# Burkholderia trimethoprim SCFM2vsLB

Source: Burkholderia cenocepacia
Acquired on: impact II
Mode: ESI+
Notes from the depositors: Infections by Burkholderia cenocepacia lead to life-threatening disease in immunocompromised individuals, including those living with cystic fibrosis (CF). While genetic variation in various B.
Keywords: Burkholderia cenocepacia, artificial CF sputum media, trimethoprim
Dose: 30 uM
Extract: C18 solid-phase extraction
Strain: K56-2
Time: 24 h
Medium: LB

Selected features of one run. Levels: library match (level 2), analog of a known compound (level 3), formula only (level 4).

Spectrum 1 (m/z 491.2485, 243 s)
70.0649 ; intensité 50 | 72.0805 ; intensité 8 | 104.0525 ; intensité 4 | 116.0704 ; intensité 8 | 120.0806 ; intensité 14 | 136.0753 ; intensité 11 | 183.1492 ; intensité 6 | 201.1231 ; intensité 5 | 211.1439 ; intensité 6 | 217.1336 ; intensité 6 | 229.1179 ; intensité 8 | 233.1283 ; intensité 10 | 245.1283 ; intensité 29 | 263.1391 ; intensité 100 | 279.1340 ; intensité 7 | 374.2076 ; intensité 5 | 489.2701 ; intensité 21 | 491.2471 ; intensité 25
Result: C24H35N4O7+; most likely C24H34N4O7 as [M+H]+. No structure assigned.
Assigned peaks: 70.0649: C4H8N+; 72.0805: C4H10N+; 116.0704: C5H10NO2+; 120.0806: C8H10N+; 136.0753: C8H10NO+; 183.1492: C10H19N2O+; 201.1231: C9H17N2O3+; 211.1439: C11H19N2O2+; 217.1336: C13H17N2O+; 229.1179: C10H17N2O4+; 233.1283: C13H17N2O2+; 245.1283: C14H17N2O2+; 263.1391: C14H19N2O3+; 279.1340: C14H19N2O4+; 374.2076: C20H28N3O4+; 491.2471: C24H35N4O7+ precursor
Chance of each structure for C24H34N4O7 [M+H]+: CC(C)C(NC(=O)C(CCC(=O)O)NC(=O)C1CCCN1C(=O)C(N)Cc1ccccc1)C(=O)O (in silico), p=8%; CC(C)C(N)C(=O)NC(CCC(=O)O)C(=O)N1CCCC1C(=O)NC(Cc1ccccc1)C(=O)O (in silico), p=5%; none of these, p=87%

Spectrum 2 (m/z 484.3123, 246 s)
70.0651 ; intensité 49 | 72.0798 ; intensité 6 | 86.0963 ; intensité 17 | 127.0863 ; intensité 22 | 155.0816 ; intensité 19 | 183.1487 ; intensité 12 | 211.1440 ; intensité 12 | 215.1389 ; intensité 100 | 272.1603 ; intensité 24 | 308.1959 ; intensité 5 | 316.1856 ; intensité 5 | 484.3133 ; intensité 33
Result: C23H42N5O6+; most likely C23H41N5O6 as [M+H]+. No structure assigned. Likely class: Polypeptides.
Assigned peaks: 70.0651: C4H8N+; 72.0798: C4H10N+; 86.0963: C5H12N+; 127.0863: C6H11N2O+; 155.0816: C7H11N2O2+; 183.1487: C10H19N2O+; 211.1440: C11H19N2O2+; 215.1389: C10H19N2O3+; 272.1603: C12H22N3O4+; 308.1959: C16H26N3O3+; 316.1856: C14H26N3O5+; 484.3133: C23H42N5O6+ precursor
Chance of each structure for C23H41N5O6 [M+H]+: CC(C)CC(NC(=O)C(N)C(C)C)C(=O)NCC(=O)N1CCCC1C(=O)NC(C(=O)O)C(C)C, p=47%; CCC(C)C(NC(=O)C(N)C(C)C)C(=O)NCC(=O)N1CCCC1C(=O)NC(C(=O)O)C(C)C (in silico), p=4%; CCC(C)C(N)C(=O)NC(C(=O)NCC(=O)N1CCCC1C(=O)NC(C(=O)O)C(C)C)C(C)C (in silico), p=4%; none of these, p=45%

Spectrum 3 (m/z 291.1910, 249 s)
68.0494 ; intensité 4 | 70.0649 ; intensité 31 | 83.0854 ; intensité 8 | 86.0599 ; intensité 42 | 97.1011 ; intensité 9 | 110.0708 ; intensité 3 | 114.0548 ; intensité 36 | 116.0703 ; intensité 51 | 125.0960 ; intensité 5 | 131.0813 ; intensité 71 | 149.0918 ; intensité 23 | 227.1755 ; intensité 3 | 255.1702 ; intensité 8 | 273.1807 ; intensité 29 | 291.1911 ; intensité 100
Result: C13H27N2O5+; most likely C13H26N2O5 as [M+H]+. No structure assigned. Likely class: Carboxylic acids and derivatives.
Assigned peaks: 68.0494: C4H6N+; 70.0649: C4H8N+; 83.0854: C6H11+; 86.0599: C4H8NO+; 97.1011: C7H13+; 114.0548: C5H8NO2+; 116.0703: C5H10NO2+; 125.0960: C8H13O+; 131.0813: C5H11N2O2+; 149.0918: C5H13N2O3+; 227.1755: C12H23N2O2+ (loss of CH2O2 + H2O); 255.1702: C13H23N2O3+ (loss of 2 H2O); 273.1807: C13H25N2O4+ (loss of H2O); 291.1911: C13H27N2O5+ precursor
Chance of each structure for C13H26N2O5 [M+H]+: CCCCCC(O)CC(=O)N(O)CCCC(N)C(=O)O (in silico), p=16%; none of these, p=84%

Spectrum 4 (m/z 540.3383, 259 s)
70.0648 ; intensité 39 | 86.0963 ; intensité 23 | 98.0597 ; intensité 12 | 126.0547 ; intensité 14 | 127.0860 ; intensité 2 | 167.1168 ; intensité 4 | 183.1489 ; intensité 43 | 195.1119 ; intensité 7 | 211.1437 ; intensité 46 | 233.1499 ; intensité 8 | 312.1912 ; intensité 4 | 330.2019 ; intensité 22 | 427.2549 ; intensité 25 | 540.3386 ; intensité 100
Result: C26H46N5O7+; most likely C26H45N5O7 as [M+H]+. No structure assigned. Likely class: Polypeptides.
Assigned peaks: 70.0648: C4H8N+; 86.0963: C5H12N+; 98.0597: C5H8NO+; 126.0547: C6H8NO2+; 127.0860: C6H11N2O+; 167.1168: C9H15N2O+; 183.1489: C10H19N2O+; 195.1119: C10H15N2O2+; 211.1437: C11H19N2O2+; 233.1499: C10H21N2O4+; 312.1912: C15H26N3O4+; 330.2019: C15H28N3O5+; 427.2549: C20H35N4O6+; 540.3386: C26H46N5O7+ precursor
Chance of each structure for C26H45N5O7 [M+H]+: CCC(C)C(N)C(=O)N1CCCC1C(=O)N1CCCC1C(=O)NC(CC(C)C)C(=O)NC(C(=O)O)C(C)O, p=46%; CCC(C)C(N)C(=O)N1CCCC1C(=O)N1CCCC1C(=O)NC(C(=O)NC(C(=O)O)C(C)O)C(C)CC (in silico), p=4%; CC(C)CC(N)C(=O)N1CCCC1C(=O)N1CCCC1C(=O)NC(CC(C)C)C(=O)NC(C(=O)O)C(C)O (in silico), p=3%; none of these, p=47%

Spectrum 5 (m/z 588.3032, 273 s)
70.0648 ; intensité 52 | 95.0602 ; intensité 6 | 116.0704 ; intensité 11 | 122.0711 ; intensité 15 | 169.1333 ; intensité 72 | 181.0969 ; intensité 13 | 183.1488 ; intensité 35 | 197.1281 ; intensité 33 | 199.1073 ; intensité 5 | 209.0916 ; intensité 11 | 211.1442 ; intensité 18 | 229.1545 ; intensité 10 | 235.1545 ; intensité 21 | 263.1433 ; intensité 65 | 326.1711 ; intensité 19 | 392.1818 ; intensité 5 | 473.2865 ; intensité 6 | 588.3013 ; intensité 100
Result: C29H42N5O8+; most likely C29H41N5O8 as [M+H]+. No structure assigned.
Assigned peaks: 70.0648: C4H8N+; 95.0602: C5H7N2+; 116.0704: C5H10NO2+; 122.0711: C6H8N3+; 169.1333: C9H17N2O+; 181.0969: C9H13N2O2+; 183.1488: C10H19N2O+; 197.1281: C10H17N2O2+; 199.1073: C9H15N2O3+; 209.0916: C10H13N2O3+; 211.1442: C11H19N2O2+; 229.1545: C11H21N2O3+; 263.1433: C19H19O+; 326.1711: C15H24N3O5+; 392.1818: C19H26N3O6+; 588.3013: C29H42N5O8+ precursor
Chance of each structure for C29H41N5O8 [M+H]+: CC(C)C(NC(=O)C1CCCN1)C(=O)NC(CCC(=O)O)C(=O)N1CCCC1C(=O)NC(Cc1ccccc1)C(=O)O, p=50%; none of these, p=50%

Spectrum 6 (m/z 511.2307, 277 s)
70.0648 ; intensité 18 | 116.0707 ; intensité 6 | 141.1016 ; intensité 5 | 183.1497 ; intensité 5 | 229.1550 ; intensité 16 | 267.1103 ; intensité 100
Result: The ion is C28H32N4NaO4+. Likely class: Carboxylic acids and derivatives.
Assigned peaks: 70.0648: C4H8N+; 116.0707: C5H10NO2+; 141.1016: C7H13N2O+; 183.1497: C10H19N2O+; 229.1550: C11H21N2O3+; 267.1103: C14H16N2NaO2+

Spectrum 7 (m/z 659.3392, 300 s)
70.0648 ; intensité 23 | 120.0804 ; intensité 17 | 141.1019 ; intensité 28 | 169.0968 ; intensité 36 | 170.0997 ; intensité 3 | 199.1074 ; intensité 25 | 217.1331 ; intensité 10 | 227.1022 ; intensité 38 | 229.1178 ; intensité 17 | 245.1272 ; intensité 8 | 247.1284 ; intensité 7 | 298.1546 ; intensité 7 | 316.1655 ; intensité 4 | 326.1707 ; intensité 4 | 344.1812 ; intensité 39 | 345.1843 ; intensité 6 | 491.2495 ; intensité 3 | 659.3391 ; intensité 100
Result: C32H47N6O9+; most likely C32H46N6O9 as [M+H]+. No structure assigned. Likely class: Carboxylic acids and derivatives.
Assigned peaks: 70.0648: C4H8N+; 120.0804: C8H10N+; 141.1019: C7H13N2O+; 169.0968: C8H13N2O2+; 199.1074: C9H15N2O3+; 217.1331: C13H17N2O+; 227.1022: C10H15N2O4+; 229.1178: C10H17N2O4+; 247.1284: C10H19N2O5+; 298.1546: C17H20N3O2+; 316.1655: C17H22N3O3+; 326.1707: C15H24N3O5+; 344.1812: C15H26N3O6+; 491.2495: C24H35N4O7+; 659.3391: C32H47N6O9+ precursor
Chance of each structure for C32H46N6O9 [M+H]+: CC(N)C(=O)N1CCCC1C(=O)NC(Cc1ccccc1)C(=O)N1CCCC1C(=O)NC(CCC(=O)O)C(=O)NC(C(=O)O)C(C)C (in silico), p=24%; none of these, p=76%

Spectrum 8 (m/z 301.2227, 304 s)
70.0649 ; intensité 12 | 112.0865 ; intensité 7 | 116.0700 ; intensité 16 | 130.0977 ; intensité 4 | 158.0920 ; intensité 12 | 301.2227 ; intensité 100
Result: C14H29N4O3+; most likely C14H28N4O3 as [M+H]+. No structure assigned. Likely class: Carboxylic acids and derivatives.
Assigned peaks: 70.0649: C4H8N+; 112.0865: C5H10N3+; 116.0700: C5H10NO2+; 130.0977: C5H12N3O+; 158.0920: C6H12N3O2+; 301.2227: C14H29N4O3+ precursor

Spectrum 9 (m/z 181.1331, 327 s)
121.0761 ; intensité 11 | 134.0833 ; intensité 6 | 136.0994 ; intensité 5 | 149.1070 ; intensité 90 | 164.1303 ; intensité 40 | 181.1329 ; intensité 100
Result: C10H17N2O+; most likely C10H16N2O as [M+H]+. No structure assigned.
Assigned peaks: 121.0761: C7H9N2+ (loss of C3H8O); 149.1070: C9H13N2+ (loss of CH4O); 164.1303: C10H16N2+•; 181.1329: C10H17N2O+ precursor

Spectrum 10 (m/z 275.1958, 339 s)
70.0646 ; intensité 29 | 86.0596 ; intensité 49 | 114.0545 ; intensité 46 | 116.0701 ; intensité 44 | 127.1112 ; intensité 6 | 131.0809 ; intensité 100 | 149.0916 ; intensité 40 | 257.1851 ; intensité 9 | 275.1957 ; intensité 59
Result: C13H27N2O4+; most likely C13H26N2O4 as [M+H]+. No structure assigned. Likely class: Carboxylic acids and derivatives.
Assigned peaks: 70.0646: C4H8N+; 86.0596: C4H8NO+; 114.0545: C5H8NO2+; 116.0701: C5H10NO2+; 127.1112: C8H15O+; 131.0809: C5H11N2O2+; 149.0916: C5H13N2O3+; 257.1851: C13H25N2O3+ (loss of H2O); 275.1957: C13H27N2O4+ precursor
Chance of each structure for C13H26N2O4 [M+H]+: CCCCCCCC(=O)N(O)CCCC(N)C(=O)O (in silico), p=13%; none of these, p=87%

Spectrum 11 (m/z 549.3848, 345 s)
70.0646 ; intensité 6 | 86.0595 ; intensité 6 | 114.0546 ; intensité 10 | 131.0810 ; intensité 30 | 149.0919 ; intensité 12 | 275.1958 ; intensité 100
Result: The ion is C26H53N4O8+. Likely class: Carboxylic acids and derivatives.
Assigned peaks: 70.0646: C4H8N+; 86.0595: C4H8NO+; 114.0546: C5H8NO2+; 131.0810: C5H11N2O2+; 149.0919: C5H13N2O3+; 275.1958: C13H27N2O4+

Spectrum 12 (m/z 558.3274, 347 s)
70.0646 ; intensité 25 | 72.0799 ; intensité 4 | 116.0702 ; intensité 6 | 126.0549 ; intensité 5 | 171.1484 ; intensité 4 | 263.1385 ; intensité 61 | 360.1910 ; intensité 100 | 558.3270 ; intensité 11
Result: C29H44N5O6+; most likely C29H43N5O6 as [M+H]+. No structure assigned. Likely class: Polypeptides.
Assigned peaks: 70.0646: C4H8N+; 72.0799: C4H10N+; 116.0702: C5H10NO2+; 126.0549: C6H8NO2+; 171.1484: C9H19N2O+; 263.1385: C14H19N2O3+; 360.1910: C19H26N3O4+; 558.3270: C29H44N5O6+ precursor
Chance of each structure for C29H43N5O6 [M+H]+: CC(C)C(N)C(=O)NC(C(=O)N1CCCC1C(=O)N1CCCC1C(=O)NC(Cc1ccccc1)C(=O)O)C(C)C, p=55%; none of these, p=45%

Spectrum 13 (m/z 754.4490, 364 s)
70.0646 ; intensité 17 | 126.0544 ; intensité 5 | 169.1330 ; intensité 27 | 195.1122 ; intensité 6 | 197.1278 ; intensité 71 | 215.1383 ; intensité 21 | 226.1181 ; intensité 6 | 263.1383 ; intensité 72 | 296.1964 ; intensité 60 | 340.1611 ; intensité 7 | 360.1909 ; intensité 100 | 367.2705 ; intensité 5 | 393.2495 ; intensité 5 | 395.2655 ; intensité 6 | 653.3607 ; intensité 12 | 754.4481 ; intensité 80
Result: C39H60N7O8+; most likely C39H59N7O8 as [M+H]+. No structure assigned. Likely class: Polypeptides.
Assigned peaks: 70.0646: C4H8N+; 126.0544: C6H8NO2+; 169.1330: C9H17N2O+; 195.1122: C10H15N2O2+; 197.1278: C10H17N2O2+; 215.1383: C10H19N2O3+; 226.1181: C10H16N3O3+; 263.1383: C14H19N2O3+; 296.1964: C15H26N3O3+; 340.1611: C14H22N5O5+; 360.1909: C19H26N3O4+; 367.2705: C19H35N4O3+; 393.2495: C20H33N4O4+; 395.2655: C20H35N4O4+; 754.4481: C39H60N7O8+ precursor
Chance of each structure for C39H59N7O8 [M+H]+: CC(C)C(N)C(=O)N1CCCC1C(=O)NC(C(=O)NC(C(=O)N1CCCC1C(=O)N1CCCC1C(=O)NC(Cc1ccccc1)C(=O)O)C(C)C)C(C)C (in silico), p=12%; none of these, p=88%

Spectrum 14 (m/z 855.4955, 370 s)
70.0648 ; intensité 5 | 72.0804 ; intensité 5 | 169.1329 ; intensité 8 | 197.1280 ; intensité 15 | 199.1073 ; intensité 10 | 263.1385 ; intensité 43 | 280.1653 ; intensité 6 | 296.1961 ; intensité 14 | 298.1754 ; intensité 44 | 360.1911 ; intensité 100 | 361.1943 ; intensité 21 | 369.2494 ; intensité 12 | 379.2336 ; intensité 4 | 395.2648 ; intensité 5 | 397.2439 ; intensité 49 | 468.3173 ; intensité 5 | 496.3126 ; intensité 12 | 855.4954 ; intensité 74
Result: C43H67N8O10+; most likely C43H66N8O10 as [M+H]+. No structure assigned. Likely class: Polypeptides.
Assigned peaks: 70.0648: C4H8N+; 72.0804: C4H10N+; 169.1329: C9H17N2O+; 197.1280: C10H17N2O2+; 199.1073: C9H15N2O3+; 263.1385: C14H19N2O3+; 280.1653: C14H22N3O3+; 296.1961: C15H26N3O3+; 298.1754: C14H24N3O4+; 360.1911: C19H26N3O4+; 855.4954: C43H67N8O10+ precursor
Chance of each structure for C43H66N8O10 [M+H]+: CC(C)C(NC(=O)C(NC(=O)C1CCCN1C(=O)C(N)C(C)O)C(C)C)C(=O)NC(C(=O)N1CCCC1C(=O)N1CCCC1C(=O)NC(Cc1ccccc1)C(=O)O)C(C)C, p=46%; none of these, p=54%

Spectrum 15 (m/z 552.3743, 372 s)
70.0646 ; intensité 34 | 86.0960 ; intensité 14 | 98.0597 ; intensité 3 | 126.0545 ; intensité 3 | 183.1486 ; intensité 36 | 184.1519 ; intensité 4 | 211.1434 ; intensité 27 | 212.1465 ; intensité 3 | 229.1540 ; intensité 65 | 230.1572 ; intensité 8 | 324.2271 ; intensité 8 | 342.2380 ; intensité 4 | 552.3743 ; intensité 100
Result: C28H50N5O6+; most likely C28H49N5O6 as [M+H]+. No structure assigned. Likely class: Carboxylic acids and derivatives.
Assigned peaks: 70.0646: C4H8N+; 86.0960: C5H12N+; 98.0597: C5H8NO+; 126.0545: C6H8NO2+; 183.1486: C10H19N2O+; 211.1434: C11H19N2O2+; 229.1540: C11H21N2O3+; 324.2271: C17H30N3O3+; 342.2380: C17H32N3O4+; 552.3743: C28H50N5O6+ precursor
Chance of each structure for C28H49N5O6 [M+H]+: CC(C)CC(N)C(=O)N1CCCC1C(=O)NC(CC(C)C)C(=O)N1CCCC1C(=O)NC(CC(C)C)C(=O)O, p=33%; CCC(C)C(N)C(=O)N1CCCC1C(=O)NC(C(=O)N1CCCC1C(=O)NC(C(=O)O)C(C)CC)C(C)CC (in silico), p=10%; none of these, p=57%

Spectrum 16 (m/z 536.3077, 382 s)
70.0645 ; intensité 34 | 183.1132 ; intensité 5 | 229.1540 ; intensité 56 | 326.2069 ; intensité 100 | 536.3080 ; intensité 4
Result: C26H42N5O7+; most likely C26H41N5O7 as [M+H]+. No structure assigned. Likely class: Polypeptides.
Assigned peaks: 70.0645: C4H8N+; 183.1132: C9H15N2O2+; 229.1540: C11H21N2O3+; 326.2069: C16H28N3O4+; 536.3080: C26H42N5O7+ precursor
Chance of each structure for C26H41N5O7 [M+H]+: CC(C)CC(NC(=O)C1CCCN1C(=O)C1CCCN1C(=O)C(NC(=O)C1CCC(=O)N1)C(C)C)C(=O)O (in silico), p=8%; CCC(C)C(NC(=O)C1CCCN1C(=O)C1CCCN1C(=O)C(NC(=O)C1CCC(=O)N1)C(C)C)C(=O)O (in silico), p=5%; none of these, p=87%

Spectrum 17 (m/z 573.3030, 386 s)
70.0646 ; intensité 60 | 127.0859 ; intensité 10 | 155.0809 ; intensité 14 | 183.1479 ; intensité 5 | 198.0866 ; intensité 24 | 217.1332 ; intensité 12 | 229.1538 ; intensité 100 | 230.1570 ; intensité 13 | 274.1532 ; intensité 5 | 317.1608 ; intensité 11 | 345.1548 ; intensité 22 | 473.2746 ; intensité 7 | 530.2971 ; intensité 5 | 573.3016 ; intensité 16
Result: C28H41N6O7+; most likely C28H40N6O7 as [M+H]+. No structure assigned.
Assigned peaks: 70.0646: C4H8N+; 127.0859: C6H11N2O+; 155.0809: C7H11N2O2+; 198.0866: C8H12N3O3+; 217.1332: C13H17N2O+; 229.1538: C11H21N2O3+; 317.1608: C16H21N4O3+; 345.1548: C17H21N4O4+; 473.2746: C25H37N4O5+; 530.2971: C27H40N5O6+ (loss of HNCO); 573.3016: C28H41N6O7+ precursor

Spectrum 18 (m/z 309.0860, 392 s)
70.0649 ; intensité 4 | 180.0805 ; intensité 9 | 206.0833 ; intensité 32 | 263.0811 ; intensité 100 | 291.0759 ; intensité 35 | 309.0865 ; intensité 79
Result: C17H13N2O4+; most likely C17H12N2O4 as [M+H]+. No structure assigned.
Assigned peaks: 180.0805: C13H10N+; 206.0833: C14H10N2+•; 263.0811: C16H11N2O2+ (loss of CH2O2); 291.0759: C17H11N2O3+ (loss of H2O); 309.0865: C17H13N2O4+ precursor
Chance of each structure for C17H12N2O4 [M+H]+: Flazin, O=C(O)c1cc2c([nH]c3ccccc32)c(-c2ccc(CO)o2)n1, p=40%; Chaetominedione, O=c1[nH]c(O)c2cc3ccccc3nc2c1-c1ccc(CO)o1, p=20%; O=C(O)CN1C(=O)c2ccccc2N2C(=O)c3ccccc3C12, p=8%; O=C1OCC2=C1C(c1ccccn1)c1cc3c(cc1N2)OCO3, p=3%; none of these, p=29%

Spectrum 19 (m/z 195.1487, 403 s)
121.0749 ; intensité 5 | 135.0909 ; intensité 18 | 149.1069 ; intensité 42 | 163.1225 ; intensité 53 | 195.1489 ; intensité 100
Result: The ion is C11H19N2O+.
Assigned peaks: 121.0749: C7H9N2+ (loss of C4H10O); 135.0909: C8H11N2+ (loss of C3H8O); 149.1069: C9H13N2+ (loss of C2H6O); 163.1225: C10H15N2+ (loss of CH4O); 195.1489: C11H19N2O+ precursor

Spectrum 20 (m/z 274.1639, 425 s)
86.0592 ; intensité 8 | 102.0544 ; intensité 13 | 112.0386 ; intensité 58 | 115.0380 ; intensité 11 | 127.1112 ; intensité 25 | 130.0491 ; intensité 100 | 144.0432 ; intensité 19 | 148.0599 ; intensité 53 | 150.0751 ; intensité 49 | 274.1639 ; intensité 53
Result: C13H24NO5+; most likely C13H23NO5 as [M+H]+. No structure assigned.
Assigned peaks: 86.0592: C4H8NO+; 102.0544: C4H8NO2+; 112.0386: C5H6NO2+; 115.0380: C5H7O3+; 127.1112: C8H15O+; 130.0491: C5H8NO3+; 144.0432: C9H6NO+; 148.0599: C5H10NO4+; 150.0751: C5H12NO4+; 274.1639: C13H24NO5+ precursor
Chance of each structure for C13H23NO5 [M+H]+: Glu-C8:0, CCCCCCCC(=O)NC(CCC(=O)O)C(=O)O, p=34%; none of these, p=66%

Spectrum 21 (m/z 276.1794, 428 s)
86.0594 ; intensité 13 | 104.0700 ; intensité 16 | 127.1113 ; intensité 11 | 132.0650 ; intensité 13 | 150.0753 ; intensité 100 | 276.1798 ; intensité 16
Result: Ion formula probably C13H26NO5+.
Assigned peaks: 86.0594: C4H8NO+; 104.0700: C4H10NO2+; 127.1113: C8H15O+; 132.0650: C5H10NO3+; 150.0753: C5H12NO4+; 276.1798: C13H26NO5+ precursor

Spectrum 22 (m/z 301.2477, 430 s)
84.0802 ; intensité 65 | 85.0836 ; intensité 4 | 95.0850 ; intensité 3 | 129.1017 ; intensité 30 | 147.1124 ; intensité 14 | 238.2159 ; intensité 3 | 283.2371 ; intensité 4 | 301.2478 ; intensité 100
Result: [M+H]+ of C16H32N2O3. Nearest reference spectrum Lys-C10:0, CCCCCCCCCC(=O)NC(CCCCN)C(=O)O; the fit is partial, so an isomer is as likely. The spectrum does not separate it from C10:0 N-Acyl Lysine (CCCCCCCCCC(=O)NCCCCC(N)C(=O)O).
Assigned peaks: 84.0802: C5H10N+; 95.0850: C7H11+; 129.1017: C6H13N2O+; 147.1124: C6H15N2O2+; 238.2159: C15H28NO+ (loss of CH5NO2); 283.2371: C16H31N2O2+ (loss of H2O); 301.2478: C16H33N2O3+ precursor

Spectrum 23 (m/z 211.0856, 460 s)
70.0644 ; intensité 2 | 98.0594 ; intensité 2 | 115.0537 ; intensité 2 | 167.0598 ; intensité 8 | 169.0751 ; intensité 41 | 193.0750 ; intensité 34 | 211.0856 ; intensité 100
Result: 1-acetyl beta carboline, CC(=O)c1nccc2c1[nH]c1ccccc12; C13H10N2O, [M+H]+. No standard was run. Likely class: Harmala alkaloids.
Assigned peaks: 115.0537: C9H7+ (loss of C4H4N2O); 167.0598: C11H7N2+ (loss of C2H4O); 169.0751: C11H9N2+ (loss of C2H2O); 193.0750: C13H9N2+ (loss of H2O); 211.0856: C13H11N2O+ precursor
Chance of each structure for C13H10N2O [M+H]+: 1-acetyl beta carboline, CC(=O)c1nccc2c1[nH]c1ccccc12, p=93%; none of these, p=7%

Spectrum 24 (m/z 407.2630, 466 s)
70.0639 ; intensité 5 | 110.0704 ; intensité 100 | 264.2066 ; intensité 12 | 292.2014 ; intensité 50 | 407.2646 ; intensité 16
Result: C21H35N4O4+; most likely C21H34N4O4 as [M+H]+. No structure assigned. Likely class: Carboxylic acids and derivatives.
Assigned peaks: 110.0704: C5H8N3+; 264.2066: C15H26N3O+; 292.2014: C16H26N3O2+; 407.2646: C21H35N4O4+ precursor
Chance of each structure for C21H34N4O4 [M+H]+: CCCCCCCCCC(=O)NC(Cc1cnc[nH]1)C(=O)N1CCCC1C(=O)O (in silico), p=22%; none of these, p=78%

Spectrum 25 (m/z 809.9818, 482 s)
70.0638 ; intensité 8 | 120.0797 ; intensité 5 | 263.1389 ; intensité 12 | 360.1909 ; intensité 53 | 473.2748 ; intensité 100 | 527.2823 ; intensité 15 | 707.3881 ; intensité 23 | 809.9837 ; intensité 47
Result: Unknown.

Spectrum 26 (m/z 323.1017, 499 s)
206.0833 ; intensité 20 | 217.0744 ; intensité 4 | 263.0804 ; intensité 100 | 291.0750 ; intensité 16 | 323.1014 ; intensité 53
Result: C18H15N2O4+; most likely C18H14N2O4 as [M+H]+. No structure assigned.
Assigned peaks: 206.0833: C14H10N2+•; 263.0804: C16H11N2O2+ (loss of C2H4O2); 291.0750: C17H11N2O3+ (loss of CH4O); 323.1014: C18H15N2O4+ precursor

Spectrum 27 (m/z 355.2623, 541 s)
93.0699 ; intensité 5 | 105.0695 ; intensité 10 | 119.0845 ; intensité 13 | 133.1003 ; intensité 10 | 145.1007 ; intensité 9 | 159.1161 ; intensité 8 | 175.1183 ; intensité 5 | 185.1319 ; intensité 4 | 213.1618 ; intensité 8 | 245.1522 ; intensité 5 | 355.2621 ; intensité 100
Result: The ion is C24H35O2+. Likely class: Steroids and steroid derivatives.
Assigned peaks: 93.0699: C7H9+; 105.0695: C8H9+; 119.0845: C9H11+; 133.1003: C10H13+; 145.1007: C11H13+; 159.1161: C12H15+; 185.1319: C14H17+; 355.2621: C24H35O2+ precursor
Chance of each structure for C24H38O4 [M+H-2H2O]+: Apocholic acid, CC(CCC(=O)O)C1CCC2=C3CCC4CC(O)CCC4(C)C3CC(O)C21C, p=18%; 7alpha,12alpha-Dihydroxy-5beta-chol-3-en-24-oic Acid, CC(CCC(=O)O)C1CCC2C3C(O)CC4C=CCCC4(C)C3CC(O)C12C, p=6%; CC(CCC(=O)O)=C1CCC2C3C(O)CC4CC(O)CCC4(C)C3CCC12C, p=4%; none of these, p=72%

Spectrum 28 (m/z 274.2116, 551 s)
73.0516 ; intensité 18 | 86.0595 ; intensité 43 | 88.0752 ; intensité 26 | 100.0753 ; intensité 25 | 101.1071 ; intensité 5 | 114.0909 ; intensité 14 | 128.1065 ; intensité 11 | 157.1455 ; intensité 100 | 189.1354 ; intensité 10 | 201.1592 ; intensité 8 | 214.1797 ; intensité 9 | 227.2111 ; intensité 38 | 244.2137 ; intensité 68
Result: C13H27N3O3, seen as [M+H]+. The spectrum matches Fragin, CCCCCCCC(=O)NCC(C(C)C)[N+]([O-])=NO (MSI level 2). Compound class: Organic nitrogen compounds > Organonitrogen compounds.
Assigned peaks: 86.0595: C4H8NO+; 88.0752: C4H10NO+; 100.0753: C5H10NO+; 101.1071: C5H13N2+; 114.0909: C6H12NO+; 128.1065: C7H14NO+; 201.1592: C10H21N2O2+ (loss of C3H7NO); 214.1797: C12H24NO2+ (loss of CH4N2O)

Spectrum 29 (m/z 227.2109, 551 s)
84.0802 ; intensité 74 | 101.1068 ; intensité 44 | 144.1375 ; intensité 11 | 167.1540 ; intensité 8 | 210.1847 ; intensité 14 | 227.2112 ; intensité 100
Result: The ion is C13H27N2O+.
Assigned peaks: 84.0802: C5H10N+; 101.1068: C5H13N2+; 144.1375: C8H18NO+ (loss of C5H9N); 167.1540: C10H19N2+ (loss of C3H8O); 210.1847: C13H24NO+ (loss of NH3); 227.2112: C13H27N2O+ precursor
